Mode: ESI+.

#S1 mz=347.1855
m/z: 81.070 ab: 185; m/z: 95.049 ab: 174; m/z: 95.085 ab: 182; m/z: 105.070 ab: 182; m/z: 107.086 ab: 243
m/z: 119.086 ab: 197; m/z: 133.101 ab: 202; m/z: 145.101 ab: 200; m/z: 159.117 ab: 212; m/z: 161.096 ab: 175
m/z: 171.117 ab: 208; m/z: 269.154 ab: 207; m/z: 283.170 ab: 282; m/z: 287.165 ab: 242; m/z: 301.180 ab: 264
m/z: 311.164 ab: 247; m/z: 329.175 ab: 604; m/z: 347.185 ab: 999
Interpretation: The ion is C20H27O5+. It comes off at 506 s.
Assigned peaks: m/z 347.185 C20H27O5+ precursor | m/z 329.175 C20H25O4+ (loss of H2O) | m/z 311.164 C20H23O3+ (loss of 2 H2O) | m/z 301.180 C19H25O3+ (loss of CH2O2) | m/z 287.165 C18H23O3+ (loss of C2H4O2) | m/z 283.170 C19H23O2+ (loss of CH2O2 + H2O) | m/z 269.154 C18H21O2+ (loss of C2H6O3) | m/z 171.117 C13H15+ (loss of C7H12O5) | m/z 161.096 C11H13O+ (loss of C9H14O4) | m/z 159.117 C12H15+ (loss of C8H12O5) | m/z 145.101 C11H13+ | m/z 133.101 C10H13+ | m/z 119.086 C9H11+ | m/z 107.086 C8H11+ | m/z 105.070 C8H9+ | m/z 95.085 C7H11+ | m/z 95.049 C6H7O+ | m/z 81.070 C6H9+

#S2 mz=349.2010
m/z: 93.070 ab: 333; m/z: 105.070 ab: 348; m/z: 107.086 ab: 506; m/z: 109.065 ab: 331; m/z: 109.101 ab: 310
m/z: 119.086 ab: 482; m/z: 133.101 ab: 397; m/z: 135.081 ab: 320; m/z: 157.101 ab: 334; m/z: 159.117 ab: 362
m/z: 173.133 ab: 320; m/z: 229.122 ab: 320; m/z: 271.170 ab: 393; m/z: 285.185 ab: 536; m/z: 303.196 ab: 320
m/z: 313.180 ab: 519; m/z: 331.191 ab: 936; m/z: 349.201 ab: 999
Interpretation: C20H29O5+; most likely C20H28O5 as [M+H]+. No structure assigned. It comes off at 520 s.
Assigned peaks: m/z 349.201 C20H29O5+ precursor | m/z 331.191 C20H27O4+ (loss of H2O) | m/z 313.180 C20H25O3+ (loss of 2 H2O) | m/z 303.196 C19H27O3+ (loss of CH2O2) | m/z 285.185 C19H25O2+ (loss of CH2O2 + H2O) | m/z 271.170 C18H23O2+ (loss of C2H6O3) | m/z 229.122 C15H17O2+ (loss of C5H12O3) | m/z 173.133 C13H17+ (loss of C7H12O5) | m/z 159.117 C12H15+ (loss of C8H14O5) | m/z 157.101 C12H13+ (loss of C8H16O5) | m/z 135.081 C9H11O+ | m/z 133.101 C10H13+ | m/z 119.086 C9H11+ | m/z 109.101 C8H13+ | m/z 109.065 C7H9O+ | m/z 107.086 C8H11+ | m/z 105.070 C8H9+ | m/z 93.070 C7H9+

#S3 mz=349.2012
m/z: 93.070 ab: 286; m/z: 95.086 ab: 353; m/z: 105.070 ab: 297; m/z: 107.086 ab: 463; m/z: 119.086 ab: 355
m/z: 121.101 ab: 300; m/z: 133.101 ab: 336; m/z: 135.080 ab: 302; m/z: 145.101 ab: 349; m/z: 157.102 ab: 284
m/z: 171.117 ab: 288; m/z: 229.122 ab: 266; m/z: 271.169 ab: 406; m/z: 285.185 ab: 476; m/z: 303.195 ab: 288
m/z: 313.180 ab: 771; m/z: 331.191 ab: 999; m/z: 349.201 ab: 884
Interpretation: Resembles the [M+H]+ spectrum of 3,8,12,16-tetramethyl-7,18-dioxatricyclo[13.3.0.06,8]octadeca-2,11,15-trien-17-one (CC1=CCCC2(C)OC2CCC(C)=CC2OC(=O)C(C)=C2CC1, m/z 317.2111); the precursor differs by +O2. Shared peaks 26, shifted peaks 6. Formula C20H28O5, [M+H]+. Treat the relationship as a lead only. It comes off at 512 s.
Assigned peaks: m/z 349.201 C20H29O5+ precursor | m/z 331.191 C20H27O4+ (loss of H2O) | m/z 313.180 C20H25O3+ (loss of 2 H2O) | m/z 303.195 C19H27O3+ (loss of CH2O2) | m/z 285.185 C19H25O2+ (loss of CH2O2 + H2O) | m/z 229.122 C15H17O2+ (loss of C5H12O3) | m/z 171.117 C13H15+ (loss of C7H14O5) | m/z 157.102 C12H13+ (loss of C8H16O5) | m/z 145.101 C11H13+ | m/z 135.080 C9H11O+ | m/z 133.101 C10H13+ | m/z 121.101 C9H13+ | m/z 119.086 C9H11+ | m/z 107.086 C8H11+ | m/z 105.070 C8H9+ | m/z 95.086 C7H11+ | m/z 93.070 C7H9+

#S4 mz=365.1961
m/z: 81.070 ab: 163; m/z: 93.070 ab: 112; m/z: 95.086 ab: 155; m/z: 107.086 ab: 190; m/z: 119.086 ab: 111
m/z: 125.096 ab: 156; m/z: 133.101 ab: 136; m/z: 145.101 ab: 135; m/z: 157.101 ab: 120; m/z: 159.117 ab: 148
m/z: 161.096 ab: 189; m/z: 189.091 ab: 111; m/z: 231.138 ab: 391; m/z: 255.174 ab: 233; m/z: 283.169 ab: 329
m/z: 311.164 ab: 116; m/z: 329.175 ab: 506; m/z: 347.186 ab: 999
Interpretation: C20H29O6+; most likely C20H28O6 as [M+H]+. No structure assigned. It comes off at 523 s.
Assigned peaks: m/z 347.186 C20H27O5+ (loss of H2O) | m/z 329.175 C20H25O4+ (loss of 2 H2O) | m/z 311.164 C20H23O3+ (loss of 3 H2O) | m/z 283.169 C19H23O2+ (loss of CH6O4) | m/z 255.174 C18H23O+ (loss of C2H6O5) | m/z 231.138 C15H19O2+ (loss of C5H10O4) | m/z 189.091 C12H13O2+ (loss of C8H16O4) | m/z 161.096 C11H13O+ | m/z 159.117 C12H15+ | m/z 157.101 C12H13+ | m/z 145.101 C11H13+ | m/z 133.101 C10H13+ | m/z 125.096 C8H13O+ | m/z 119.086 C9H11+ | m/z 107.086 C8H11+ | m/z 95.086 C7H11+ | m/z 93.070 C7H9+ | m/z 81.070 C6H9+

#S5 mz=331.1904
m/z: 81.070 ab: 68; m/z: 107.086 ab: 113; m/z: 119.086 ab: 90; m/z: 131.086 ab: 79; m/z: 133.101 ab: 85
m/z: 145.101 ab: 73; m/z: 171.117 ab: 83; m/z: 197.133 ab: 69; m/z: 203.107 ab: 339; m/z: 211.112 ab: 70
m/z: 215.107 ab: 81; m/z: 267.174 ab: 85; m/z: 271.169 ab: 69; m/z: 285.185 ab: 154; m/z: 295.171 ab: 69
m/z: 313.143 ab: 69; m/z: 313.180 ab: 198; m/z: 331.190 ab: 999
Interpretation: The ion is C20H27O4+. It comes off at 521 s.
Assigned peaks: m/z 331.190 C20H27O4+ precursor | m/z 313.180 C20H25O3+ (loss of H2O) | m/z 285.185 C19H25O2+ (loss of CH2O2) | m/z 271.169 C18H23O2+ (loss of C2H4O2) | m/z 267.174 C19H23O+ (loss of CH2O2 + H2O) | m/z 215.107 C14H15O2+ (loss of C6H12O2) | m/z 211.112 C15H15O+ (loss of C5H12O3) | m/z 203.107 C13H15O2+ (loss of C7H12O2) | m/z 197.133 C15H17+ (loss of C5H10O4) | m/z 171.117 C13H15+ (loss of C7H12O4) | m/z 145.101 C11H13+ (loss of C9H14O4) | m/z 133.101 C10H13+ (loss of C10H14O4) | m/z 131.086 C10H11+ | m/z 119.086 C9H11+ | m/z 107.086 C8H11+ | m/z 81.070 C6H9+

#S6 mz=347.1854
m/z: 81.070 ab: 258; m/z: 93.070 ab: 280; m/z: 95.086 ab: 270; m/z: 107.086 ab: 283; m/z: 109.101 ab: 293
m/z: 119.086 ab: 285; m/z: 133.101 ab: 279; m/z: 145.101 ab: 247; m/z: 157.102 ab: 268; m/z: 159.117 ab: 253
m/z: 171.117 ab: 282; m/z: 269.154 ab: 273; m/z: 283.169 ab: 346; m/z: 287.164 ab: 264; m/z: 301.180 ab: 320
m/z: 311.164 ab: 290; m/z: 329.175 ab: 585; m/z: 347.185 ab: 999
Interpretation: The ion is C20H27O5+. It comes off at 512 s.
Assigned peaks: m/z 347.185 C20H27O5+ precursor | m/z 329.175 C20H25O4+ (loss of H2O) | m/z 311.164 C20H23O3+ (loss of 2 H2O) | m/z 301.180 C19H25O3+ (loss of CH2O2) | m/z 287.164 C18H23O3+ (loss of C2H4O2) | m/z 283.169 C19H23O2+ (loss of CH2O2 + H2O) | m/z 269.154 C18H21O2+ (loss of C2H6O3) | m/z 171.117 C13H15+ (loss of C7H12O5) | m/z 159.117 C12H15+ (loss of C8H12O5) | m/z 157.102 C12H13+ (loss of C8H14O5) | m/z 145.101 C11H13+ | m/z 133.101 C10H13+ | m/z 119.086 C9H11+ | m/z 109.101 C8H13+ | m/z 107.086 C8H11+ | m/z 95.086 C7H11+ | m/z 93.070 C7H9+ | m/z 81.070 C6H9+

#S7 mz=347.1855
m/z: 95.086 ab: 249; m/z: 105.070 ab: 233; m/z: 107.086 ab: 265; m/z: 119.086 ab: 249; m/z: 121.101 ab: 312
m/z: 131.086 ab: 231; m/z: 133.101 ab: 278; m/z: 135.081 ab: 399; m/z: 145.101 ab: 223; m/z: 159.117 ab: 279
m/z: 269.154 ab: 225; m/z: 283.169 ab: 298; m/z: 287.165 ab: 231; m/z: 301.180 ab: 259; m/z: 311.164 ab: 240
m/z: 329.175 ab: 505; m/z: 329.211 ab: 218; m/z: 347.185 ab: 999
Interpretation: The ion is C20H27O5+. It comes off at 524 s.
Assigned peaks: m/z 347.185 C20H27O5+ precursor | m/z 329.175 C20H25O4+ (loss of H2O) | m/z 311.164 C20H23O3+ (loss of 2 H2O) | m/z 301.180 C19H25O3+ (loss of CH2O2) | m/z 287.165 C18H23O3+ (loss of C2H4O2) | m/z 283.169 C19H23O2+ (loss of CH2O2 + H2O) | m/z 269.154 C18H21O2+ (loss of C2H6O3) | m/z 159.117 C12H15+ (loss of C8H12O5) | m/z 145.101 C11H13+ | m/z 135.081 C9H11O+ | m/z 133.101 C10H13+ | m/z 131.086 C10H11+ | m/z 121.101 C9H13+ | m/z 119.086 C9H11+ | m/z 107.086 C8H11+ | m/z 105.070 C8H9+ | m/z 95.086 C7H11+

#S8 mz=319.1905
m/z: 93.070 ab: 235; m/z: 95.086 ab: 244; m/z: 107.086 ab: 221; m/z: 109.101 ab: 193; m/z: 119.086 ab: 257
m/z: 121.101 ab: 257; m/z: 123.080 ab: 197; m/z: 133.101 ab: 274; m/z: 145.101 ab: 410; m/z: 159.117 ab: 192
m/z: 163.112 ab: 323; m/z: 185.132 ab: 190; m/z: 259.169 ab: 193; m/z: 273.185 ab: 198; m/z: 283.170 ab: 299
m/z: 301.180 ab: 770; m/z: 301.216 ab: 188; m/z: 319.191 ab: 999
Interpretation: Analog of parthenolide (C=C1C(=O)OC2C1CCC(C)=CCCC1(C)OC21); mass difference +70.0419, +C4H6O. (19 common, 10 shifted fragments) That gives C19H26O4 ([M+H]+). Treat the relationship as a lead only. It comes off at 513 s.
Assigned peaks: m/z 319.191 C19H27O4+ precursor | m/z 301.180 C19H25O3+ (loss of H2O) | m/z 283.170 C19H23O2+ (loss of 2 H2O) | m/z 273.185 C18H25O2+ (loss of CH2O2) | m/z 259.169 C17H23O2+ (loss of C2H4O2) | m/z 185.132 C14H17+ (loss of C5H10O4) | m/z 163.112 C11H15O+ (loss of C8H12O3) | m/z 159.117 C12H15+ (loss of C7H12O4) | m/z 145.101 C11H13+ (loss of C8H14O4) | m/z 133.101 C10H13+ (loss of C9H14O4) | m/z 123.080 C8H11O+ (loss of C11H16O3) | m/z 121.101 C9H13+ (loss of C10H14O4) | m/z 119.086 C9H11+ | m/z 109.101 C8H13+ | m/z 107.086 C8H11+ | m/z 95.086 C7H11+ | m/z 93.070 C7H9+

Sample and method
Source given for the study: environmental samples
Mass spectrometer: Q Exactive
Study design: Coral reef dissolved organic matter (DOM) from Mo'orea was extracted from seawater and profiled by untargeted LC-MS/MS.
Setting: coral reef, Mo'orea
Method: Q Exactive LC-MS/MS, PPL extract
Material: seawater DOM (PPL extract)
Data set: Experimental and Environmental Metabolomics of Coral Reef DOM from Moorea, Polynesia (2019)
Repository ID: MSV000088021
